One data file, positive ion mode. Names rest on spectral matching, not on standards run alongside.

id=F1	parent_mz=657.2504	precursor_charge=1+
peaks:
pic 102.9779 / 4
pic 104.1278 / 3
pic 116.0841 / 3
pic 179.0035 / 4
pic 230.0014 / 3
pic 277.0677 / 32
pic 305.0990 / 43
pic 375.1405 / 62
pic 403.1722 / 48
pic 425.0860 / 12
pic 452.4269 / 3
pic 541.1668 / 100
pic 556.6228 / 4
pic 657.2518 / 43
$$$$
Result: Ion C32H42NaO13+, likely [M+Na]+ of C32H42O13; structure open. Elutes at 16.1 min.
Fragment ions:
- 277.0677: C12H14NaO6+
- 305.0990: C14H18NaO6+
- 375.1405: C18H24NaO7+
- 403.1722: C20H28NaO7+
- 541.1668: C26H30NaO11+ (loss of C6H12O2)
- 657.2518: C32H42NaO13+ precursor

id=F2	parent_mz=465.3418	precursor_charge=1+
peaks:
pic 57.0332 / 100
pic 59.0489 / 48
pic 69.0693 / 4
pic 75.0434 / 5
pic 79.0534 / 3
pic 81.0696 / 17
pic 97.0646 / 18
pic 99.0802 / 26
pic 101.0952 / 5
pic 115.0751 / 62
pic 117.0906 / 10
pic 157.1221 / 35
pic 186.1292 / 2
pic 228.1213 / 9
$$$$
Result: The ion is C24H49O8+. Class: Organooxygen compounds. Elutes at 16.6 min.
Fragment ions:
- 57.0332: C3H5O+
- 59.0489: C3H7O+
- 69.0693: C5H9+
- 75.0434: C3H7O2+
- 81.0696: C6H9+
- 97.0646: C6H9O+
- 99.0802: C6H11O+
- 101.0952: C6H13O+
- 115.0751: C6H11O2+
- 117.0906: C6H13O2+
- 157.1221: C9H17O2+

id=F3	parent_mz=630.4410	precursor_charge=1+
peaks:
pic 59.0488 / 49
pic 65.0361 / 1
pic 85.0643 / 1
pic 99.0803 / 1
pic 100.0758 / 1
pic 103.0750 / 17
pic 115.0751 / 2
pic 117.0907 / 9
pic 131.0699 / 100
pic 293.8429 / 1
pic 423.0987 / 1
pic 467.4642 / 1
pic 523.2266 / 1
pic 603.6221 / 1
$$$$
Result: Ion C30H64NO12+, likely [M+NH4]+ of C30H60O12; structure open. Elutes at 15.7 min.
Candidates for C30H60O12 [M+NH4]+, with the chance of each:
- CC(O)COC(C)COC(C)COC(C)COC(C)COC(C)COC(C)COC(C)COC(C)COC(C)C(=O)O (in silico): 0.11
- CC(O)COC(C)COC(C)COC(C)COC(C)COC(C)COC(C)COC(C)COC(C)COCCC(=O)O: 0.04
- other: 0.85
Fragment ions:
- 59.0488: C3H7O+
- 103.0750: C5H11O2+
- 117.0907: C6H13O2+
- 131.0699: C6H11O3+

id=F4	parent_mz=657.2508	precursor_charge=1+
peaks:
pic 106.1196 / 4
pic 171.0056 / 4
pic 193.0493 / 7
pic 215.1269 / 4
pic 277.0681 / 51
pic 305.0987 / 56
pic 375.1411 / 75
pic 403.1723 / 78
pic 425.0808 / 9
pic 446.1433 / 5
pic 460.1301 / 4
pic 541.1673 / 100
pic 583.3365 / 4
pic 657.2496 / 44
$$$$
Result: Ion C32H42NaO13+, likely [M+Na]+ of C32H42O13; structure open. Elutes at 16.1 min.
Fragment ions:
- 193.0493: C10H9O4+
- 277.0681: C12H14NaO6+
- 305.0987: C14H18NaO6+
- 375.1411: C18H24NaO7+
- 403.1723: C20H28NaO7+
- 541.1673: C26H30NaO11+ (loss of C6H12O2)
- 657.2496: C32H42NaO13+ precursor

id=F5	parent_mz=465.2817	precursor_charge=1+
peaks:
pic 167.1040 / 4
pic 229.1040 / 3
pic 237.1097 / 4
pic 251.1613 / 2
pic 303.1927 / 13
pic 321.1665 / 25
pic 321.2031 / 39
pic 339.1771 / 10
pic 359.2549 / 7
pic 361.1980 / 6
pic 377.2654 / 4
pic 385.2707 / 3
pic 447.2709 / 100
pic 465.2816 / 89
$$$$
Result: Ion C24H42NaO7+, likely [M+Na]+ of C24H42O7; structure open. Elutes at 16.2 min.
Fragment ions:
- 237.1097: C11H18NaO4+
- 303.1927: C17H28NaO3+ (loss of C7H14O4)
- 321.1665: C16H26NaO5+ (loss of C8H16O2)
- 321.2031: C17H30NaO4+ (loss of C7H12O3)
- 339.1771: C16H28NaO6+ (loss of C8H14O)
- 359.2549: C21H36NaO3+ (loss of C3H6O4)
- 361.1980: C19H30NaO5+ (loss of C5H12O2)
- 447.2709: C24H40NaO6+ (loss of H2O)
- 465.2816: C24H42NaO7+ precursor

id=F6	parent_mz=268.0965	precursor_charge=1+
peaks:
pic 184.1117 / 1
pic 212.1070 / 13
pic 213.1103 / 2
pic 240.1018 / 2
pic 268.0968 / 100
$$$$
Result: The ion is C16H14NO3+. Class: Coumarins and derivatives. Elutes at 15.6 min.
Candidates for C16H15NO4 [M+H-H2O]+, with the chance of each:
- Coumarin 343, O=C(O)c1cc2cc3c4c(c2oc1=O)CCCN4CCC3: 0.30
- other: 0.70
Fragment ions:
- 184.1117: C13H14N+ (loss of C3O3)
- 212.1070: C14H14NO+ (loss of C2O2)
- 240.1018: C15H14NO2+ (loss of CO)
- 268.0968: C16H14NO3+ precursor

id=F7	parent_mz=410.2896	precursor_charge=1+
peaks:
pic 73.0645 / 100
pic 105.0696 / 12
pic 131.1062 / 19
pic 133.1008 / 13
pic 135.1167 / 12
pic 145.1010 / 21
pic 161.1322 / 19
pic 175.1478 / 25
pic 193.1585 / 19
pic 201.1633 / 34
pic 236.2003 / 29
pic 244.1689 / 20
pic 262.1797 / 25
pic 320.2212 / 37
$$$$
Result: The ion is C23H40NO5+. Elutes at 15.9 min.
Fragment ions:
- 73.0645: C4H9O+
- 105.0696: C8H9+
- 131.1062: C7H15O2+
- 133.1008: C10H13+
- 135.1167: C10H15+
- 145.1010: C11H13+
- 161.1322: C12H17+
- 175.1478: C13H19+
- 193.1585: C13H21O+
- 201.1633: C15H21+
- 236.2003: C15H26NO+ (loss of C8H14O4)
- 262.1797: C16H24NO2+ (loss of C7H16O3)
- 320.2212: C19H30NO3+ (loss of C4H10O2)

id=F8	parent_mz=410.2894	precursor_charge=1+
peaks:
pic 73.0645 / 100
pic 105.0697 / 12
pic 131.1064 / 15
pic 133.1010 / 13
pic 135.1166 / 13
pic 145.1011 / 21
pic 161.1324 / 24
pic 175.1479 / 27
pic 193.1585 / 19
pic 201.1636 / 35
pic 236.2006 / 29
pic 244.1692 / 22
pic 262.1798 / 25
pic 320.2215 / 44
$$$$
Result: The ion is C23H40NO5+. Elutes at 15.7 min.
Fragment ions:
- 73.0645: C4H9O+
- 105.0697: C8H9+
- 131.1064: C7H15O2+
- 133.1010: C10H13+
- 135.1166: C10H15+
- 145.1011: C11H13+
- 161.1324: C12H17+
- 175.1479: C13H19+
- 193.1585: C13H21O+
- 201.1636: C15H21+
- 236.2006: C15H26NO+ (loss of C8H14O4)
- 262.1798: C16H24NO2+ (loss of C7H16O3)
- 320.2215: C19H30NO3+ (loss of C4H10O2)

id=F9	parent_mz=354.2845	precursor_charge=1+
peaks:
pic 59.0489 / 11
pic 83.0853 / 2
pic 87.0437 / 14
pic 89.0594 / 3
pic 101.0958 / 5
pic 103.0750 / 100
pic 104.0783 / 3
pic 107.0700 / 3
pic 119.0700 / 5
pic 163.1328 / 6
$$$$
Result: Ion C17H40NO6+, likely [M+NH4]+ of C17H36O6; structure open. Class: Organooxygen compounds. Elutes at 16.9 min.
Candidates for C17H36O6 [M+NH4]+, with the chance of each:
- CCCCOCCOCCOCOCCOCCOCCCC: 0.42
- other: 0.58
Fragment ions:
- 59.0489: C3H7O+
- 87.0437: C4H7O2+
- 101.0958: C6H13O+
- 103.0750: C5H11O2+
- 119.0700: C5H11O3+
- 163.1328: C8H19O3+ (loss of C9H21NO3)

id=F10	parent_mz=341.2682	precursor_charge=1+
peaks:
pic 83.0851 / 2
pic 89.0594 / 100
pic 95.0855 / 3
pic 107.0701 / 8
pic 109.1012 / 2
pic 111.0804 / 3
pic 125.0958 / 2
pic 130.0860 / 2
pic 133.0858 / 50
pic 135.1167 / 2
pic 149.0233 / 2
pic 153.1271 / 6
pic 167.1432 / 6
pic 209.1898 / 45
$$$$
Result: The ion is C20H37O4+. Elutes at 16.3 min.
Fragment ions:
- 107.0701: C4H11O3+
- 153.1271: C10H17O+ (loss of C10H20O3)
- 167.1432: C11H19O+ (loss of C9H18O3)
- 209.1898: C14H25O+ (loss of C6H12O3)

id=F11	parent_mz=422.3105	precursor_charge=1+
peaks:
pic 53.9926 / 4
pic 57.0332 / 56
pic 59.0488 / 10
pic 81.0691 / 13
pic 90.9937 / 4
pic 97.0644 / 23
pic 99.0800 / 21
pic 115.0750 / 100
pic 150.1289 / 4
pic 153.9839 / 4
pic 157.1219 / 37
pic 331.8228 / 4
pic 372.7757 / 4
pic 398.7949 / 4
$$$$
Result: Ion C21H44NO7+, likely [M+NH4]+ of C21H40O7; structure open. Elutes at 16.0 min.
Fragment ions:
- 57.0332: C3H5O+
- 59.0488: C3H7O+
- 81.0691: C6H9+
- 97.0644: C6H9O+
- 99.0800: C6H11O+
- 115.0750: C6H11O2+
- 157.1219: C9H17O2+

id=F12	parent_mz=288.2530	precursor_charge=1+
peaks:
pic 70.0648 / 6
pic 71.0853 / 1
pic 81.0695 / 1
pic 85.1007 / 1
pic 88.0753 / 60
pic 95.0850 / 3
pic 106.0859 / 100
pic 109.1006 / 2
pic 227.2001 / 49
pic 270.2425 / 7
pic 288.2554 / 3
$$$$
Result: C16H33NO3, seen as [M+H]+. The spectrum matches Lauryl diethanolamide, CCCCCCCCCCCC(=O)N(CCO)CCO (MSI level 2). Chain isomers are possible. Belongs to Fatty Acyls. Elutes at 16.4 min.
Fragment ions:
- 70.0648: C4H8N+
- 71.0853: C5H11+
- 81.0695: C6H9+
- 85.1007: C6H13+
- 88.0753: C4H10NO+
- 95.0850: C7H11+ (loss of C9H23NO3)
- 106.0859: C4H12NO2+ (loss of C12H22O)
- 109.1006: C8H13+ (loss of C8H21NO3)
- 227.2001: C14H27O2+ (loss of C2H7NO)
- 270.2425: C16H32NO2+ (loss of H2O)
- 288.2554: C16H34NO3+ precursor

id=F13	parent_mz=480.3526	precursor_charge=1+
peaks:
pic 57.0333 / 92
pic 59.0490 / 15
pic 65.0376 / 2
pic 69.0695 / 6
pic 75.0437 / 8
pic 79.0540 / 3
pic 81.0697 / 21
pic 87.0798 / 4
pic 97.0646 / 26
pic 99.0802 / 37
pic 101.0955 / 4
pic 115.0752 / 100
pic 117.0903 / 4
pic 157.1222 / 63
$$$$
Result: Ion C24H50NO8+, likely [M+NH4]+ of C24H46O8; structure open. Elutes at 17.3 min.
Fragment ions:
- 57.0333: C3H5O+
- 59.0490: C3H7O+
- 69.0695: C5H9+
- 75.0437: C3H7O2+
- 81.0697: C6H9+
- 97.0646: C6H9O+
- 99.0802: C6H11O+
- 115.0752: C6H11O2+
- 117.0903: C6H13O2+
- 157.1222: C9H17O2+

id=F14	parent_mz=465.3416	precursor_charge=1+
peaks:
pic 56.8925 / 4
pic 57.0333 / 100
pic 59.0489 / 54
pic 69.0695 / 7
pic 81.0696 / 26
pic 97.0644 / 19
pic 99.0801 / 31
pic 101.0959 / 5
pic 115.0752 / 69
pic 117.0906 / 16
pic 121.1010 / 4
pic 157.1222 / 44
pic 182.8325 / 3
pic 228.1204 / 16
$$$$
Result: The ion is C24H49O8+. Class: Organooxygen compounds. Elutes at 16.6 min.
Fragment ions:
- 57.0333: C3H5O+
- 59.0489: C3H7O+
- 69.0695: C5H9+
- 81.0696: C6H9+
- 97.0644: C6H9O+
- 99.0801: C6H11O+
- 101.0959: C6H13O+
- 115.0752: C6H11O2+
- 117.0906: C6H13O2+
- 157.1222: C9H17O2+

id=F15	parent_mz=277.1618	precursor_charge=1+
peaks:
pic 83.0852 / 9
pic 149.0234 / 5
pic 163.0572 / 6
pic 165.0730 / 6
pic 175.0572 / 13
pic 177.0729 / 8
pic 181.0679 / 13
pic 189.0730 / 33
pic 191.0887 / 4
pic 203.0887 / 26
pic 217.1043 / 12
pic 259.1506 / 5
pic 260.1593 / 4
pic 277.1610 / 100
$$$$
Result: The ion is C17H25OS+. Elutes at 17.2 min.
Fragment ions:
- 83.0852: C6H11+ (loss of C11H14OS)
- 163.0572: C10H11S+ (loss of C7H14O)
- 165.0730: C10H13S+ (loss of C7H12O)
- 175.0572: C11H11S+ (loss of C6H14O)
- 177.0729: C11H13S+ (loss of C6H12O)
- 181.0679: C10H13OS+ (loss of C7H12)
- 189.0730: C12H13S+ (loss of C5H12O)
- 191.0887: C12H15S+ (loss of C5H10O)
- 203.0887: C13H15S+ (loss of C4H10O)
- 217.1043: C14H17S+ (loss of C3H8O)
- 259.1506: C17H23S+ (loss of H2O)
- 260.1593: C17H24S+•
- 277.1610: C17H25OS+ precursor

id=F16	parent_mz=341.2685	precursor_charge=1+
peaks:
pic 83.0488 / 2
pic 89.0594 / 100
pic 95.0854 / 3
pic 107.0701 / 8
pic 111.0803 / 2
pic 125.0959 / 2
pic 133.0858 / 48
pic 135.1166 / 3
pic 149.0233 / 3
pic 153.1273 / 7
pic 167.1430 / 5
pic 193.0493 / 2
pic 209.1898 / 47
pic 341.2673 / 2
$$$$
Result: The ion is C20H37O4+. Elutes at 16.5 min.
Fragment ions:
- 107.0701: C4H11O3+
- 153.1273: C10H17O+ (loss of C10H20O3)
- 167.1430: C11H19O+ (loss of C9H18O3)
- 209.1898: C14H25O+ (loss of C6H12O3)
- 341.2673: C20H37O4+ precursor

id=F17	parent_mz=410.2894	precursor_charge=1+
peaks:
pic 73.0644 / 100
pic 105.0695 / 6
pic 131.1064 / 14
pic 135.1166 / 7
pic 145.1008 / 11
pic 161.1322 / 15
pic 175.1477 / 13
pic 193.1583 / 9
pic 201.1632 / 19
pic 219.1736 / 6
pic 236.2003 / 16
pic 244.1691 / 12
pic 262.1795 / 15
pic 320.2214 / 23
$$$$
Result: The ion is C23H40NO5+. Elutes at 16.0 min.
Fragment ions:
- 73.0644: C4H9O+
- 105.0695: C8H9+
- 131.1064: C7H15O2+
- 135.1166: C10H15+
- 145.1008: C11H13+
- 161.1322: C12H17+
- 175.1477: C13H19+
- 193.1583: C13H21O+
- 201.1632: C15H21+
- 219.1736: C15H23O+ (loss of C8H17NO4)
- 236.2003: C15H26NO+ (loss of C8H14O4)
- 262.1795: C16H24NO2+ (loss of C7H16O3)
- 320.2214: C19H30NO3+ (loss of C4H10O2)

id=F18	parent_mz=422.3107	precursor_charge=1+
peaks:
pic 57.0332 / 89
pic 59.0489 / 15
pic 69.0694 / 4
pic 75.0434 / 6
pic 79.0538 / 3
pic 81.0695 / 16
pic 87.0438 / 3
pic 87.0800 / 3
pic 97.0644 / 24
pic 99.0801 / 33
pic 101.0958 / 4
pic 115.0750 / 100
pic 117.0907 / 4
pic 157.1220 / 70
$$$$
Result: Ion C21H44NO7+, likely [M+NH4]+ of C21H40O7; structure open. Elutes at 15.9 min.
Fragment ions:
- 57.0332: C3H5O+
- 59.0489: C3H7O+
- 69.0694: C5H9+
- 75.0434: C3H7O2+
- 81.0695: C6H9+
- 97.0644: C6H9O+
- 99.0801: C6H11O+
- 115.0750: C6H11O2+
- 157.1220: C9H17O2+

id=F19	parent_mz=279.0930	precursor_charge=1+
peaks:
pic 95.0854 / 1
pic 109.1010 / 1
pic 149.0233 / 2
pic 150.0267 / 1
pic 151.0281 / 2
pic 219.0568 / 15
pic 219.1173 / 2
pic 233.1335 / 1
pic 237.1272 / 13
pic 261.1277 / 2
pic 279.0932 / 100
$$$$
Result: No annotation. Elutes at 15.8 min.

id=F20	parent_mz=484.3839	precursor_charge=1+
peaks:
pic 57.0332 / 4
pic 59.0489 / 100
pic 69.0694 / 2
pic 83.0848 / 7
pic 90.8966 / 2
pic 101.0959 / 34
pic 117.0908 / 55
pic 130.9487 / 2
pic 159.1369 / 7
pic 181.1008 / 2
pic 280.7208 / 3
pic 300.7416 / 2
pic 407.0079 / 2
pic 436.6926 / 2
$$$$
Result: Ion C24H54NO8+, likely [M+NH4]+ of C24H50O8; structure open. Class: Organooxygen compounds. Elutes at 17.1 min.
Candidates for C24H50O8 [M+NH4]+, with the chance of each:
- CCCOC(C)COC(C)COC(C)COC(C)COC(C)COC(C)COC(C)CO: 0.33
- CC(O)COC(C)COC(C)COC(C)COC(C)COC(C)COC(C)COC(C)C (in silico): 0.13
- other: 0.54
Fragment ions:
- 59.0489: C3H7O+
- 83.0848: C6H11+
- 101.0959: C6H13O+
- 117.0908: C6H13O2+
- 159.1369: C9H19O2+

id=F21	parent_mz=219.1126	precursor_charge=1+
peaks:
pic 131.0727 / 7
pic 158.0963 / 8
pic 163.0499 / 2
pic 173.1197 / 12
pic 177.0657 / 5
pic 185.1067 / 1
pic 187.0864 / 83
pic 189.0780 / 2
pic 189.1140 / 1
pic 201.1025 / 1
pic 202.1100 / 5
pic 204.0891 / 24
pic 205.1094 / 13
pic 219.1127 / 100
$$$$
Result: Ion C12H15N2O2+, likely [M+H]+ of C12H14N2O2; structure open. Elutes at 16.6 min.
Candidates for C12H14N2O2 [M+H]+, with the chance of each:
- 2,2,4-trimethyl-6-nitro-1H-quinoline, CC1=CC(C)(C)Nc2ccc([N+](=O)[O-])cc21: 0.31
- 2,2,4-trimethyl-7-nitro-1H-quinoline, CC1=CC(C)(C)Nc2cc([N+](=O)[O-])ccc21: 0.21
- 1,3,3-trimethyl-2-methylidene-5-nitroindole, C=C1N(C)c2ccc([N+](=O)[O-])cc2C1(C)C: 0.06
- other: 0.42
Fragment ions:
- 158.0963: C11H12N+ (loss of CH3NO2)
- 177.0657: C9H9N2O2+ (loss of C3H6)
- 187.0864: C11H11N2O+ (loss of CH4O)
- 204.0891: C11H12N2O2+•
- 219.1127: C12H15N2O2+ precursor

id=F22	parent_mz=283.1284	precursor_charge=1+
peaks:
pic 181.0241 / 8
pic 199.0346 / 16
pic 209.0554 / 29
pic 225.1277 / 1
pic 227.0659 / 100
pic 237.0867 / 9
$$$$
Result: Ion C13H19N2O5+, likely [M+H]+ of C13H18N2O5; structure open. Elutes at 16.1 min.
Candidates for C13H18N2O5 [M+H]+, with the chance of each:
- diethyl 2-amino-6-ethoxypyridine-3,5-dicarboxylate, CCOC(=O)c1cc(C(=O)OCC)c(OCC)nc1N: 0.37
- other: 0.63
Fragment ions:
- 181.0241: C7H5N2O4+ (loss of C6H14O)
- 199.0346: C7H7N2O5+ (loss of C6H12)
- 209.0554: C9H9N2O4+ (loss of C4H10O)
- 227.0659: C9H11N2O5+ (loss of C4H8)
- 237.0867: C11H13N2O4+ (loss of C2H6O)

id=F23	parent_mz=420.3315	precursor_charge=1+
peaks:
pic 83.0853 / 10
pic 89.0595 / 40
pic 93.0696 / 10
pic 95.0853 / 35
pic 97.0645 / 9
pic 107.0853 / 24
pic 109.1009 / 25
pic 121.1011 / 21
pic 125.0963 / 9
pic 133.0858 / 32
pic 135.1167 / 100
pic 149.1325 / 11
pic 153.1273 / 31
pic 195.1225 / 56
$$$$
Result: Ion C22H46NO6+, likely [M+NH4]+ of C22H42O6; structure open. Elutes at 16.6 min.
Fragment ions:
- 83.0853: C6H11+
- 93.0696: C7H9+
- 95.0853: C7H11+
- 97.0645: C6H9O+
- 107.0853: C8H11+
- 109.1009: C8H13+
- 121.1011: C9H13+
- 125.0963: C8H13O+
- 135.1167: C10H15+
- 149.1325: C11H17+
- 153.1273: C10H17O+
- 195.1225: C8H19O5+

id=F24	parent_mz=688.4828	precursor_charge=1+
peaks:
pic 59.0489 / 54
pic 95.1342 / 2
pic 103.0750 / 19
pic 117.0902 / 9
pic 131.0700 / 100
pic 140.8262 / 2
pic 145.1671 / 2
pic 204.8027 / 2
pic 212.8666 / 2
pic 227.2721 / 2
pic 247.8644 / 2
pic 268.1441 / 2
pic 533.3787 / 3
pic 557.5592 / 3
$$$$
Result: Ion C33H70NO13+, likely [M+NH4]+ of C33H66O13; structure open. Class: Organooxygen compounds. Elutes at 16.8 min.
Candidates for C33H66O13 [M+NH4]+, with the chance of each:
- CC(O)COC(C)COC(C)COC(C)COC(C)COC(C)COC(C)COC(C)COC(C)COC(C)COC(C)C(=O)O (in silico): 0.10
- CC(O)COC(C)COC(C)COC(C)COC(C)COC(C)COC(C)COC(C)COC(C)COC(C)COCCC(=O)O: 0.08
- other: 0.82
Fragment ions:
- 59.0489: C3H7O+
- 103.0750: C5H11O2+
- 117.0902: C6H13O2+
- 131.0700: C6H11O3+

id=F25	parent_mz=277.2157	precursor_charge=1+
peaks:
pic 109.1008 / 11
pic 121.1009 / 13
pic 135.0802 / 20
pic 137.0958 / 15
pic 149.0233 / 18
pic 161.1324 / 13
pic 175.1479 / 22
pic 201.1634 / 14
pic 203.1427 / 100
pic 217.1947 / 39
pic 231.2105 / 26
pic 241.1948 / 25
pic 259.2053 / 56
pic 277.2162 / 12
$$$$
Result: The ion is C18H29O2+. Elutes at 16.0 min.
Fragment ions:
- 109.1008: C8H13+ (loss of C10H16O2)
- 121.1009: C9H13+ (loss of C9H16O2)
- 135.0802: C9H11O+ (loss of C9H18O)
- 137.0958: C9H13O+ (loss of C9H16O)
- 161.1324: C12H17+ (loss of C6H12O2)
- 175.1479: C13H19+ (loss of C5H10O2)
- 201.1634: C15H21+ (loss of C3H8O2)
- 203.1427: C14H19O+ (loss of C4H10O)
- 217.1947: C16H25+ (loss of C2H4O2)
- 231.2105: C17H27+ (loss of CH2O2)
- 241.1948: C18H25+ (loss of 2 H2O)
- 259.2053: C18H27O+ (loss of H2O)
- 277.2162: C18H29O2+ precursor

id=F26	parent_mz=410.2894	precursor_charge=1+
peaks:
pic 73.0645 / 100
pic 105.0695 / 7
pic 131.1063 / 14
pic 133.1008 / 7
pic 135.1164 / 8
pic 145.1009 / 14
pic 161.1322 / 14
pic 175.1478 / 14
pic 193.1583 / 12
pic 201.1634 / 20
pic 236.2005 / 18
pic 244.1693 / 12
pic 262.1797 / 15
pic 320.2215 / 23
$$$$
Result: The ion is C23H40NO5+. Elutes at 16.0 min.
Fragment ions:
- 73.0645: C4H9O+
- 105.0695: C8H9+
- 131.1063: C7H15O2+
- 133.1008: C10H13+
- 135.1164: C10H15+
- 145.1009: C11H13+
- 161.1322: C12H17+
- 175.1478: C13H19+
- 193.1583: C13H21O+
- 201.1634: C15H21+
- 236.2005: C15H26NO+ (loss of C8H14O4)
- 262.1797: C16H24NO2+ (loss of C7H16O3)
- 320.2215: C19H30NO3+ (loss of C4H10O2)

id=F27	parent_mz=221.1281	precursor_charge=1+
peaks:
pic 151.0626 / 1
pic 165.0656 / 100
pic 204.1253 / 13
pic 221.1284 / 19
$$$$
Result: The ion is C12H17N2O2+. Elutes at 17.0 min.
Candidates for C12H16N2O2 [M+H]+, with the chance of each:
- 2,2,4-trimethyl-6-nitro-3,4-dihydro-1H-quinoline, CC1CC(C)(C)Nc2ccc([N+](=O)[O-])cc21: 0.13
- other: 0.87
Fragment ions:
- 165.0656: C8H9N2O2+ (loss of C4H8)
- 204.1253: C12H16N2O+•
- 221.1284: C12H17N2O2+ precursor

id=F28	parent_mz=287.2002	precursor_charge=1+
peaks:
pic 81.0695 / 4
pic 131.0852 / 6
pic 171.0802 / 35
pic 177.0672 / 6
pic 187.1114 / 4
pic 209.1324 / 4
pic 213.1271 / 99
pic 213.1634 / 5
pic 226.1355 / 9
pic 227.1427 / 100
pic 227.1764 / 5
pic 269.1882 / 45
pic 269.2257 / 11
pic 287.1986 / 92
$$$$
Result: Ion C19H27O2+, likely [M+H]+ of C19H26O2; structure open. Class: Prenol lipids. Elutes at 17.0 min.
Candidates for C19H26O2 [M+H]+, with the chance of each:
- 19-Nor-4-hydroxyabieta-8,11,13-trien-7-one, CC(C)c1ccc2c(c1)C(=O)CC1C(C)(O)CCCC21C: 0.40
- 1,12-dihydroxy-20-norabieta-5(10),8,11,13-tetraene, CC(C)c1cc2c(cc1O)C1=C(CC2)C(C)(C)CCC1O: 0.10
- COc1cc2c(cc1C(C)C)C=C1C(C)(O)CCCC12C: 0.06
- other: 0.44
Fragment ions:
- 81.0695: C6H9+
- 131.0852: C10H11+ (loss of C9H16O2)
- 171.0802: C12H11O+ (loss of C7H16O)
- 187.1114: C13H15O+ (loss of C6H12O)
- 209.1324: C16H17+ (loss of C3H10O2)
- 213.1271: C15H17O+ (loss of C4H10O)
- 213.1634: C16H21+ (loss of C3H6O2)
- 227.1427: C16H19O+ (loss of C3H8O)
- 287.1986: C19H27O2+ precursor

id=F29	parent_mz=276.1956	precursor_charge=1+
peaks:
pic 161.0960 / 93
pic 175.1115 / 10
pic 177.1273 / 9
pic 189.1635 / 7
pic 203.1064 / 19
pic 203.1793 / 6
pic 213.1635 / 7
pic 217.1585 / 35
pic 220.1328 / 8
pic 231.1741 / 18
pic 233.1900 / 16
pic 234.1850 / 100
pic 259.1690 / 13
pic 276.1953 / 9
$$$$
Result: The ion is C17H26NO2+. Elutes at 16.9 min.
Fragment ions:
- 161.0960: C11H13O+ (loss of C6H13NO)
- 175.1115: C12H15O+ (loss of C5H11NO)
- 177.1273: C12H17O+ (loss of C5H9NO)
- 189.1635: C14H21+ (loss of C3H5NO2)
- 203.1064: C13H15O2+ (loss of C4H11N)
- 203.1793: C15H23+ (loss of C2H3NO2)
- 213.1635: C16H21+ (loss of CH5NO2)
- 217.1585: C15H21O+ (loss of C2H5NO)
- 220.1328: C13H18NO2+ (loss of C4H8)
- 231.1741: C16H23O+ (loss of CH3NO)
- 233.1900: C16H25O+ (loss of HNCO)
- 234.1850: C15H24NO+ (loss of C2H2O)
- 259.1690: C17H23O2+ (loss of NH3)
- 276.1953: C17H26NO2+ precursor

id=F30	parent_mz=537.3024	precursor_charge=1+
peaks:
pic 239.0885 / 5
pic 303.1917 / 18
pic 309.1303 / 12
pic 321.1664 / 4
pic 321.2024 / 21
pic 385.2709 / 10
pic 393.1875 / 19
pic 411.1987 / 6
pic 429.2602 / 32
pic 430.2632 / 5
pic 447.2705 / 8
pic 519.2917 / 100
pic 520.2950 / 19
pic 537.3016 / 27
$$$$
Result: Ion C27H46NaO9+, likely [M+Na]+ of C27H46O9; structure open. Elutes at 16.5 min.
Fragment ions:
- 239.0885: C10H16NaO5+
- 303.1917: C17H28NaO3+
- 309.1303: C14H22NaO6+
- 321.1664: C16H26NaO5+
- 321.2024: C17H30NaO4+
- 385.2709: C23H38NaO3+ (loss of C4H8O6)
- 393.1875: C19H30NaO7+ (loss of C8H16O2)
- 411.1987: C19H32NaO8+ (loss of C8H14O)
- 429.2602: C24H38NaO5+ (loss of C3H8O4)
- 447.2705: C24H40NaO6+ (loss of C3H6O3)
- 519.2917: C27H44NaO8+ (loss of H2O)
- 537.3016: C27H46NaO9+ precursor

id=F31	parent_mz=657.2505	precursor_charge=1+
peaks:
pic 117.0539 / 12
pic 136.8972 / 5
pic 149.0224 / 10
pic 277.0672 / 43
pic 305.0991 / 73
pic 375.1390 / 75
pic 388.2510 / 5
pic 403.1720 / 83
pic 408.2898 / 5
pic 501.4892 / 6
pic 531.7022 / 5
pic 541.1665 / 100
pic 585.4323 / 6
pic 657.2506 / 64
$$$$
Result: Ion C32H42NaO13+, likely [M+Na]+ of C32H42O13; structure open. Elutes at 16.0 min.
Fragment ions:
- 117.0539: C5H9O3+
- 149.0224: C8H5O3+
- 277.0672: C12H14NaO6+
- 305.0991: C14H18NaO6+
- 403.1720: C20H28NaO7+
- 541.1665: C26H30NaO11+ (loss of C6H12O2)
- 657.2506: C32H42NaO13+ precursor

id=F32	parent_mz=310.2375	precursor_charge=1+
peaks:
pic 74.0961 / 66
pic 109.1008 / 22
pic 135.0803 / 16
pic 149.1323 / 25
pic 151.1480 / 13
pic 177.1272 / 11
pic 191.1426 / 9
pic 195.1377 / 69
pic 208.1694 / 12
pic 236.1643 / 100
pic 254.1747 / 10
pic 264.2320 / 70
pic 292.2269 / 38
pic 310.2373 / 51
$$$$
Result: Ion C18H32NO3+, likely [M+H]+ of C18H31NO3; structure open. Elutes at 16.2 min.
Fragment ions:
- 74.0961: C4H12N+
- 109.1008: C8H13+
- 135.0803: C9H11O+ (loss of C9H21NO2)
- 149.1323: C11H17+ (loss of C7H15NO3)
- 151.1480: C11H19+ (loss of C7H13NO3)
- 177.1272: C12H17O+ (loss of C6H15NO2)
- 191.1426: C13H19O+ (loss of C5H13NO2)
- 195.1377: C12H19O2+ (loss of C6H13NO)
- 208.1694: C13H22NO+ (loss of C5H10O2)
- 236.1643: C14H22NO2+ (loss of C4H10O)
- 254.1747: C14H24NO3+ (loss of C4H8)
- 264.2320: C17H30NO+ (loss of CH2O2)
- 292.2269: C18H30NO2+ (loss of H2O)
- 310.2373: C18H32NO3+ precursor

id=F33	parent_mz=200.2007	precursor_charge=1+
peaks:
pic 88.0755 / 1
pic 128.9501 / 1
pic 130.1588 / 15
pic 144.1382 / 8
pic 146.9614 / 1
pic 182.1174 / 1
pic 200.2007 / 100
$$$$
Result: Ion C12H26NO+, likely [M+H]+ of C12H25NO; structure open. Elutes at 16.9 min.
Candidates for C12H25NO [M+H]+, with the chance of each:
- N,N-dibutylbutanamide, CCCCN(CCCC)C(=O)CCC: 0.28
- N,N-dibutyl-2-methylpropanamide, CCCCN(CCCC)C(=O)C(C)C: 0.14
- other: 0.58
Fragment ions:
- 88.0755: C4H10NO+ (loss of C8H16)
- 130.1588: C8H20N+ (loss of C4H6O)
- 144.1382: C8H18NO+ (loss of C4H8)
- 200.2007: C12H26NO+ precursor

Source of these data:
Source given for the study: environmental samples
MS platform: Q Exactive
Preparation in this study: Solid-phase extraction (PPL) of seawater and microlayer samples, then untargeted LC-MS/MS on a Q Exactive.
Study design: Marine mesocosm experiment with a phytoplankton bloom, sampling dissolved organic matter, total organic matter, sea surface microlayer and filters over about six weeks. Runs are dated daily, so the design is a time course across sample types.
Setting: seaspray mesocosm
Material: filter
Extract: solid-phase extraction (PPL)
Data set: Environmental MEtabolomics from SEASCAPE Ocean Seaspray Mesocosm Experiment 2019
